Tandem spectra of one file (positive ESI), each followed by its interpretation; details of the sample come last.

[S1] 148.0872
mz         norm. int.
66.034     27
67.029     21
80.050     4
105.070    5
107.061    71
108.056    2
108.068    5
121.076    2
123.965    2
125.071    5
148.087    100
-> Ion formula C8H10N3+; adduct and structure open. Eluted at 9.8 min.
Fragment ions: 148.087 C8H10N3+ (precursor); 107.061 C6H7N2+ (loss of C2H3N); 80.050 C5H6N+ (loss of C3H4N2); 67.029 C3H3N2+ (loss of C5H7N); 66.034 C4H4N+ (loss of C4H6N2)

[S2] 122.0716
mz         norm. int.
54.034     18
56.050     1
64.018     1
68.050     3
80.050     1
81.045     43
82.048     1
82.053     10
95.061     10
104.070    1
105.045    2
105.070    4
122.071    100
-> Ion formula C6H8N3+; adduct and structure open. Eluted at 9.8 min.
Fragment ions: 122.071 C6H8N3+ (precursor); 105.045 C6H5N2+ (loss of NH3); 95.061 C5H7N2+ (loss of HCN); 81.045 C4H5N2+ (loss of C2H3N); 68.050 C4H6N+ (loss of C2H2N2); 54.034 C3H4N+ (loss of C3H4N2)

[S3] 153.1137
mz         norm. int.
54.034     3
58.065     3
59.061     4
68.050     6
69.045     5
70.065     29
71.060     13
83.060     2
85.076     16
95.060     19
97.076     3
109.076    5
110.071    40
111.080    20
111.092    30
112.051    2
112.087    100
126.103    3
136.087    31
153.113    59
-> Ion formula C7H13N4+; adduct and structure open. Eluted at 9.8 min.
Fragment ions: 153.113 C7H13N4+ (precursor); 136.087 C7H10N3+ (loss of NH3); 112.087 C5H10N3+ (loss of C2H3N); 111.092 C6H11N2+ (loss of CH2N2); 110.071 C5H8N3+ (loss of C2H5N); 109.076 C6H9N2+ (loss of CH4N2); 95.060 C5H7N2+ (loss of C2H6N2); 85.076 C4H9N2+ (loss of C3H4N2); 71.060 C3H7N2+ (loss of C4H6N2); 70.065 C4H8N+ (loss of C3H5N3); 69.045 C3H5N2+ (loss of C4H8N2); 68.050 C4H6N+ (loss of C3H7N3)

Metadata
Organism: Mus musculus
Instrument: Q Exactive
Project: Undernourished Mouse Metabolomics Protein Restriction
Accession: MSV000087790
